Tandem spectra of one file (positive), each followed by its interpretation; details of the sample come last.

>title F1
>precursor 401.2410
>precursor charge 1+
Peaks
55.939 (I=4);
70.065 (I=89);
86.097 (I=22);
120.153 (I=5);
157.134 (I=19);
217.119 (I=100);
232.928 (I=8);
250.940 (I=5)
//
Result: Likely formula C18H32N4O6 ([M+H]+, ion C18H33N4O6+). Eluted at 1.3 min.
Peaks:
  m/z 217.119 C9H17N2O4+
  m/z 157.134 C8H17N2O+
  m/z 86.097 C5H12N+
  m/z 70.065 C4H8N+

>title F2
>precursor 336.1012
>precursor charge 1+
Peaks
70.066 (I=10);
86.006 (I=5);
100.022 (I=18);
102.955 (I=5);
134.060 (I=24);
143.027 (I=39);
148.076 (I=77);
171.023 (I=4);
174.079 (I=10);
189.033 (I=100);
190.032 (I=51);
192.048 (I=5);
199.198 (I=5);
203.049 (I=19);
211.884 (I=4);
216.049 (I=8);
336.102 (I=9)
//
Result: Likely formula C15H17N3O4S ([M+H]+, ion C15H18N3O4S+). Likely class: Carboxylic acids and derivatives. Eluted at 1.7 min.
Peaks:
  m/z 336.102 C15H18N3O4S+ precursor
  m/z 203.049 C7H11N2O3S+
  m/z 192.048 C10H10NOS+
  m/z 190.032 C10H8NOS+
  m/z 148.076 C9H10NO+
  m/z 143.027 C5H7N2OS+
  m/z 134.060 C8H8NO+
  m/z 100.022 C4H6NS+
  m/z 86.006 C3H4NS+
  m/z 70.066 C4H8N+
Candidates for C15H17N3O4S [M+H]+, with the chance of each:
  O=C(O)CNC(=O)C1CSC(Cc2c[nH]c3ccc(O)cc23)N1 (in silico), p=23%
  other, p=77%

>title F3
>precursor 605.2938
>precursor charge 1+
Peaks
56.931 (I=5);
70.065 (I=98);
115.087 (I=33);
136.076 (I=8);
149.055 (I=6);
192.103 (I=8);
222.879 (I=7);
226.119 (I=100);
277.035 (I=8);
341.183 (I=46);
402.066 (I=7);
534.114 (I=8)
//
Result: Likely formula C28H40N6O9 ([M+H]+, ion C28H41N6O9+). Eluted at 1.8 min.
Peaks:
  m/z 341.183 C15H25N4O5+
  m/z 277.035 C13H9O7+
  m/z 226.119 C10H16N3O3+
  m/z 192.103 C11H14NO2+
  m/z 149.055 C4H9N2O4+
  m/z 136.076 C8H10NO+
  m/z 115.087 C5H11N2O+
  m/z 70.065 C4H8N+
Candidates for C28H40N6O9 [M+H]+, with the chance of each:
  CC(O)C(N)C(=O)NC(Cc1ccc(O)cc1)C(=O)N1CCCC1C(=O)NC(CCC(N)=O)C(=O)N1CCCC1C(=O)O (in silico), p=8%
  CC(O)C(NC(=O)C(N)Cc1ccc(O)cc1)C(=O)N1CCCC1C(=O)NC(CCC(N)=O)C(=O)N1CCCC1C(=O)O (in silico), p=4%
  other, p=88%

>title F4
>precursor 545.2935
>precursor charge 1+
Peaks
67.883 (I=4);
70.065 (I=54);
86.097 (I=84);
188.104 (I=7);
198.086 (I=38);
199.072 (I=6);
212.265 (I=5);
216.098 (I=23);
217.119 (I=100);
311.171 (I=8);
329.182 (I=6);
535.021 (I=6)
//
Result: Likely formula C23H40N6O9 ([M+H]+, ion C23H41N6O9+). Eluted at 1.9 min.
Peaks:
  m/z 329.182 C14H25N4O5+
  m/z 217.119 C9H17N2O4+
  m/z 216.098 C8H14N3O4+
  m/z 198.086 C6H10N6O2+•
  m/z 188.104 C7H14N3O3+
  m/z 86.097 C5H12N+
  m/z 70.065 C4H8N+
Candidates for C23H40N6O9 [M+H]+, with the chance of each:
  CC(C)CC(NC(=O)C(NC(=O)C(N)CC(N)=O)C(C)O)C(=O)N1CCCC1C(=O)NC(C(=O)O)C(C)O, p=8%
  CCC(C)C(NC(=O)C(NC(=O)C(N)CC(N)=O)C(C)O)C(=O)N1CCCC1C(=O)NC(C(=O)O)C(C)O (in silico), p=3%
  other, p=89%

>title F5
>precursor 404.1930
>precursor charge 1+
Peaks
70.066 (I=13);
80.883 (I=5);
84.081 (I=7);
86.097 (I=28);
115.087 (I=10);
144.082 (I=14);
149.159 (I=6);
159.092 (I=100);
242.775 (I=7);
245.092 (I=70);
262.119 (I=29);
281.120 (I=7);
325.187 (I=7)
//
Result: Likely formula C19H25N5O5 ([M+H]+, ion C19H26N5O5+). Eluted at 2.0 min.
Peaks:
  m/z 262.119 C13H16N3O3+
  m/z 245.092 C13H13N2O3+
  m/z 159.092 C10H11N2+
  m/z 144.082 C10H10N+
  m/z 115.087 C5H11N2O+
  m/z 86.097 C5H12N+
  m/z 84.081 C5H10N+
  m/z 70.066 C4H8N+
Candidates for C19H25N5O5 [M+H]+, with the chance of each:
  CC(N)C(=O)NC(C)C(=O)NC(Cc1c[nH]c2ccccc12)C(=O)NCC(=O)O (in silico), p=22%
  other, p=78%

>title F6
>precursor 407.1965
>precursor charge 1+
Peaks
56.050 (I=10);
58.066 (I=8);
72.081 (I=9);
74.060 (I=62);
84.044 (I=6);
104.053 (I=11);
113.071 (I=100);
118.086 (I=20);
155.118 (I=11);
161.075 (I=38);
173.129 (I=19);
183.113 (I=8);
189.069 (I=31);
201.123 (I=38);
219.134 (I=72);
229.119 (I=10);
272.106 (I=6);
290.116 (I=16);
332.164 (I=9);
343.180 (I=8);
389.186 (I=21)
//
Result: Likely formula C16H30N4O6S ([M+H]+, ion C16H31N4O6S+). Eluted at 2.1 min.
Peaks:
  m/z 389.186 C16H29N4O5S+
  m/z 343.180 C15H27N4O3S+
  m/z 332.164 C14H26N3O4S+
  m/z 290.116 C11H20N3O4S+
  m/z 272.106 C11H18N3O3S+
  m/z 229.119 C10H17N2O4+
  m/z 219.134 C9H19N2O4+
  m/z 201.123 C9H17N2O3+
  m/z 183.113 C9H15N2O2+
  m/z 173.129 C8H17N2O2+
  m/z 161.075 C6H13N2OS+
  m/z 155.118 C8H15N2O+
  m/z 118.086 C5H12NO2+
  m/z 113.071 C5H9N2O+
  m/z 104.053 C4H10NS+
  m/z 84.044 C4H6NO+
  m/z 74.060 C3H8NO+
  m/z 72.081 C4H10N+
  m/z 58.066 C3H8N+
  m/z 56.050 C3H6N+
Candidates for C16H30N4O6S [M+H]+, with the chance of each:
  CSCCC(NC(=O)CN)C(=O)NC(C(=O)NC(C(=O)O)C(C)C)C(C)O (in silico), p=20%
  other, p=80%

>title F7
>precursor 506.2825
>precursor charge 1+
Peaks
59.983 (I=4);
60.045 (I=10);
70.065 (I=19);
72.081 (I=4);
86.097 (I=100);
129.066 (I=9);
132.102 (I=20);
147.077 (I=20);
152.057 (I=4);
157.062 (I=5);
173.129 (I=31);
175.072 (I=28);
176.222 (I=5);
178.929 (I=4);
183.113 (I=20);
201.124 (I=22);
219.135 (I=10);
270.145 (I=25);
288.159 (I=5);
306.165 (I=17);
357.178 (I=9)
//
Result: Likely formula C21H39N5O9 ([M+H]+, ion C21H40N5O9+). Eluted at 2.2 min.
Peaks:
  m/z 270.145 C12H20N3O4+
  m/z 219.135 C9H19N2O4+
  m/z 201.124 C9H17N2O3+
  m/z 183.113 C9H15N2O2+
  m/z 175.072 C6H11N2O4+
  m/z 173.129 C8H17N2O2+
  m/z 152.057 C5H6N5O+
  m/z 147.077 C5H11N2O3+
  m/z 132.102 C6H14NO2+
  m/z 129.066 C5H9N2O2+
  m/z 86.097 C5H12N+
  m/z 72.081 C4H10N+
  m/z 70.065 C4H8N+
  m/z 60.045 C2H6NO+

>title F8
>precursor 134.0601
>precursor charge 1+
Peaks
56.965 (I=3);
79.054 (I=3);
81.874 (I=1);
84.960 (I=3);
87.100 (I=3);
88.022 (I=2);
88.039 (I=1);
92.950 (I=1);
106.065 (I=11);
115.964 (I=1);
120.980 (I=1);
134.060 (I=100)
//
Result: Composition C8H8NO+; not identified further. Eluted at 2.4 min.
Peaks:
  m/z 134.060 C8H8NO+ precursor
  m/z 106.065 C7H8N+
  m/z 79.054 C6H7+

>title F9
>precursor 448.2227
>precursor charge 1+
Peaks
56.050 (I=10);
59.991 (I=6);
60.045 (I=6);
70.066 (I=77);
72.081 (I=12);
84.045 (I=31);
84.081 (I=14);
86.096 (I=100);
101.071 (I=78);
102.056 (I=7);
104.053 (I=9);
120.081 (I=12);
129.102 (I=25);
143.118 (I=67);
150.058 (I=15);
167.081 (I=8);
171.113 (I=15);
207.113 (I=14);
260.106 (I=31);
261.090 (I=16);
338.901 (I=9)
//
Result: Likely formula C18H33N5O6S ([M+H]+, ion C18H34N5O6S+). Eluted at 2.5 min.
Peaks:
  m/z 261.090 C10H17N2O4S+
  m/z 260.106 C10H18N3O3S+
  m/z 207.113 C11H15N2O2+
  m/z 171.113 C8H15N2O2+
  m/z 167.081 C8H11N2O2+
  m/z 150.058 C5H12NO2S+
  m/z 143.118 C7H15N2O+
  m/z 129.102 C6H13N2O+
  m/z 120.081 C8H10N+
  m/z 104.053 C4H10NS+
  m/z 102.056 C4H8NO2+
  m/z 101.071 C4H9N2O+
  m/z 86.096 C5H12N+
  m/z 84.081 C5H10N+
  m/z 84.045 C4H6NO+
  m/z 72.081 C4H10N+
  m/z 70.066 C4H8N+
  m/z 60.045 C2H6NO+
  m/z 59.991 CH2NS+
  m/z 56.050 C3H6N+
Candidates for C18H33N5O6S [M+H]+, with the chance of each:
  CSCCC(NC(=O)C(CCC(N)=O)NC(=O)C(CC(C)C)NC(=O)CN)C(=O)O (in silico), p=11%
  other, p=89%

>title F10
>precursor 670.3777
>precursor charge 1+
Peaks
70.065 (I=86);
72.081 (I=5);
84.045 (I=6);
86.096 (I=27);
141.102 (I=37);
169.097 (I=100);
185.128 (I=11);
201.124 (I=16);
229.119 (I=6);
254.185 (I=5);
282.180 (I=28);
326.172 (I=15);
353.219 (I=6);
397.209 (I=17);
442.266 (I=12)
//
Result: Likely formula C30H51N7O10 ([M+H]+, ion C30H52N7O10+). Eluted at 3.0 min.
Peaks:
  m/z 397.209 C18H29N4O6+
  m/z 353.219 C17H29N4O4+
  m/z 282.180 C12H22N6O2+•
  m/z 229.119 C10H17N2O4+
  m/z 201.124 C9H17N2O3+
  m/z 185.128 C9H17N2O2+
  m/z 169.097 C8H13N2O2+
  m/z 141.102 C7H13N2O+
  m/z 86.096 C5H12N+
  m/z 84.045 C4H6NO+
  m/z 72.081 C4H10N+
  m/z 70.065 C4H8N+

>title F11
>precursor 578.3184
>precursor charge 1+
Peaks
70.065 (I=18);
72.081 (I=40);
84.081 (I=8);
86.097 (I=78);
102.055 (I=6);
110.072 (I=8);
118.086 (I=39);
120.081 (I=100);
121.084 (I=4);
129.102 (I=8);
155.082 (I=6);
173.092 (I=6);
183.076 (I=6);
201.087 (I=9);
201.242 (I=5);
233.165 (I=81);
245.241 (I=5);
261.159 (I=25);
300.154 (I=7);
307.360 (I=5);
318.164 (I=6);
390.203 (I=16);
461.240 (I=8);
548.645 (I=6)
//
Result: Likely formula C28H43N5O8 ([M+H]+, ion C28H44N5O8+). Eluted at 3.0 min.
Peaks:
  m/z 461.240 C23H33N4O6+
  m/z 390.203 C20H28N3O5+
  m/z 233.165 C14H21N2O+
  m/z 201.087 C8H13N2O4+
  m/z 173.092 C7H13N2O3+
  m/z 155.082 C7H11N2O2+
  m/z 129.102 C6H13N2O+
  m/z 120.081 C8H10N+
  m/z 118.086 C5H12NO2+
  m/z 110.072 C5H8N3+
  m/z 102.055 C4H8NO2+
  m/z 86.097 C5H12N+
  m/z 84.081 C5H10N+
  m/z 72.081 C4H10N+
  m/z 70.065 C4H8N+
Candidates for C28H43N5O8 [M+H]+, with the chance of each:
  CC(C)CC(NC(=O)C(N)Cc1ccccc1)C(=O)NC(CCC(=O)O)C(=O)NC(C)C(=O)NC(C(=O)O)C(C)C (in silico), p=16%
  other, p=84%

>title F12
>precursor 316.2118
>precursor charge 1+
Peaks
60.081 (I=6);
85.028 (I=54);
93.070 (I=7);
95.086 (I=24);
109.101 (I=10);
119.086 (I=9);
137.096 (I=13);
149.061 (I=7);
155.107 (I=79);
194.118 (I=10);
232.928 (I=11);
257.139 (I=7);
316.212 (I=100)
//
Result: Level 3: CAR 9:1;O | C16H29NO5 | [M+H]+. Eluted at 3.3 min.
Peaks:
  m/z 316.212 C16H30NO5+ precursor
  m/z 257.139 C13H21O5+
  m/z 155.107 C9H15O2+
  m/z 149.061 C9H9O2+
  m/z 137.096 C9H13O+
  m/z 119.086 C9H11+
  m/z 109.101 C8H13+
  m/z 95.086 C7H11+
  m/z 93.070 C7H9+
  m/z 85.028 C4H5O2+
  m/z 60.081 C3H10N+

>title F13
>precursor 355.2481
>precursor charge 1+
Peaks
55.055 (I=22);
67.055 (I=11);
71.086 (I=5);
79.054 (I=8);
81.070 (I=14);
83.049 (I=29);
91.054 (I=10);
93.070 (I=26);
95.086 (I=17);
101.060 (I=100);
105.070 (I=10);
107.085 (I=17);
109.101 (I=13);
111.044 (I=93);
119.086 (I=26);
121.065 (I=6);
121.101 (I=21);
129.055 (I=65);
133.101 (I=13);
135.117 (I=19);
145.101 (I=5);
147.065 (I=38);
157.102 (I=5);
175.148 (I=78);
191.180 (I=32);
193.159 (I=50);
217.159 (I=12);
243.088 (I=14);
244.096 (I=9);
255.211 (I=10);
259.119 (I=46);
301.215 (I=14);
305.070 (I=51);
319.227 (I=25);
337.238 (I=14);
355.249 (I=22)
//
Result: Composition C20H35O5+; not identified further. Eluted at 4.0 min.
Peaks:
  m/z 355.249 C20H35O5+ precursor
  m/z 337.238 C20H33O4+
  m/z 319.227 C20H31O3+
  m/z 301.215 C20H29O2+
  m/z 255.211 C19H27+
  m/z 193.159 C13H21O+
  m/z 191.180 C14H23+
  m/z 175.148 C13H19+
  m/z 157.102 C12H13+
  m/z 147.065 C6H11O4+
  m/z 145.101 C11H13+
  m/z 135.117 C10H15+
  m/z 133.101 C10H13+
  m/z 129.055 C6H9O3+
  m/z 121.101 C9H13+
  m/z 121.065 C8H9O+
  m/z 119.086 C9H11+
  m/z 111.044 C6H7O2+
  m/z 109.101 C8H13+
  m/z 107.085 C8H11+
  m/z 105.070 C8H9+
  m/z 101.060 C5H9O2+
  m/z 95.086 C7H11+
  m/z 93.070 C7H9+
  m/z 91.054 C7H7+
  m/z 83.049 C5H7O+
  m/z 81.070 C6H9+
  m/z 79.054 C6H7+
  m/z 71.086 C5H11+
  m/z 67.055 C5H7+
  m/z 55.055 C4H7+
Candidates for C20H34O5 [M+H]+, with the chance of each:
  CCCCCCC=CC1C(O)CC(O)C1CC(=O)CCCCC(=O)O, p=10%
  CCCCCC(O)C=CC1CCC(O)C1CC(=O)CCCCC(=O)O (in silico), p=9%
  6-beta-Prostaglandin I1, CCCCCC(O)C=CC1C(O)CC2OC(CCCCC(=O)O)CC21, p=8%
  other, p=73%

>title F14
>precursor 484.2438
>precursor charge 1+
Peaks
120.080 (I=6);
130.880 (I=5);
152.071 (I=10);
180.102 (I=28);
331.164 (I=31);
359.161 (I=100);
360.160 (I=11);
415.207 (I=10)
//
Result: Composition C26H34N3O6+; not identified further. Eluted at 4.2 min.
Peaks:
  m/z 360.160 C23H22NO3+
  m/z 359.161 C19H23N2O5+
  m/z 180.102 C10H14NO2+
  m/z 152.071 C8H10NO2+
  m/z 120.080 C8H10N+

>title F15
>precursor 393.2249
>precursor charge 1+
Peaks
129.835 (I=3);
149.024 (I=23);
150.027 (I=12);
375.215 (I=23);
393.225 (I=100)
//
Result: Likely formula C20H34O6 ([M+Na]+, ion C20H34NaO6+). Eluted at 4.4 min.
Peaks:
  m/z 393.225 C20H34NaO6+ precursor
  m/z 375.215 C20H32NaO5+
  m/z 149.024 C8H5O3+
Candidates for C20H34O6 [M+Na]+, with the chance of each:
  6-keto-PGF1a, CCCCCC(O)C=CC1C(O)CC(O)C1CC(=O)CCCCC(=O)O, p=21%
  19R-Hydroxy-PGE1, CC(O)CCCC(O)C=CC1C(O)CC(=O)C1CCCCCCC(=O)O, p=6%
  O=C(O)CCCCCCC1OC1CCC1OC1CCCCCCC(=O)O, p=5%
  19-hydroxyprostaglandin H1, CC(O)CCCC(O)C=CC1C2CC(OO2)C1CCCCCCC(=O)O, p=4%
  other, p=64%

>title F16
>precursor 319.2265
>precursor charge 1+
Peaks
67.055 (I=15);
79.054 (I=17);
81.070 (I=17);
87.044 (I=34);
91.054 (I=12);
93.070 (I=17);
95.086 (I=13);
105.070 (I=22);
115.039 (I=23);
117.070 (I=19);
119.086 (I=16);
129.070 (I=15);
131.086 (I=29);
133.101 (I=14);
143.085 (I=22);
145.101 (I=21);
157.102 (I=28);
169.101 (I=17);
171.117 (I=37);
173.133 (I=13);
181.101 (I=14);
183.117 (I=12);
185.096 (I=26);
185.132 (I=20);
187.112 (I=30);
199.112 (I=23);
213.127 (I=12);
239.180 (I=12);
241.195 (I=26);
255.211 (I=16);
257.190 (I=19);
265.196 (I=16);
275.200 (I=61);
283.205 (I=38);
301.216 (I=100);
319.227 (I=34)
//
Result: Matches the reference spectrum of PGB1. Formula C20H32O4, ion [M+H-H2O]+, structure CCCCCC(O)C=CC1=C(CCCCCCC(=O)O)C(=O)CC1. Eluted at 4.4 min.
Peaks:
  m/z 319.227 C20H31O3+ precursor
  m/z 301.216 C20H29O2+
  m/z 283.205 C20H27O+
  m/z 275.200 C18H27O2+
  m/z 265.196 C20H25+
  m/z 257.190 C18H25O+
  m/z 255.211 C19H27+
  m/z 241.195 C18H25+
  m/z 239.180 C18H23+
  m/z 187.112 C13H15O+
  m/z 185.132 C14H17+
  m/z 173.133 C13H17+
  m/z 171.117 C13H15+
  m/z 169.101 C13H13+
  m/z 157.102 C12H13+
  m/z 145.101 C11H13+
  m/z 143.085 C11H11+
  m/z 133.101 C10H13+
  m/z 131.086 C10H11+
  m/z 129.070 C10H9+
  m/z 119.086 C9H11+
  m/z 117.070 C9H9+
  m/z 115.039 C5H7O3+
  m/z 105.070 C8H9+
  m/z 95.086 C7H11+
  m/z 93.070 C7H9+
  m/z 91.054 C7H7+
  m/z 87.044 C4H7O2+ (*CCCC(=O)O)
  m/z 81.070 C6H9+
  m/z 79.054 C6H7+
  m/z 67.055 C5H7+

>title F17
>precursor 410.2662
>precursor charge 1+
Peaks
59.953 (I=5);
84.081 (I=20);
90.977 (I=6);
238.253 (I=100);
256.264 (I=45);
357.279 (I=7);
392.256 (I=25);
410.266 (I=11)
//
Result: [M+H]+ of LPE O-14:1, C19H40NO6P. Eluted at 5.8 min.
Peaks:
  m/z 410.266 C19H41NO6P+ precursor
  m/z 392.256 C19H39NO5P+
  m/z 256.264 C16H34NO+
  m/z 238.253 C16H32N+
  m/z 84.081 C5H10N+
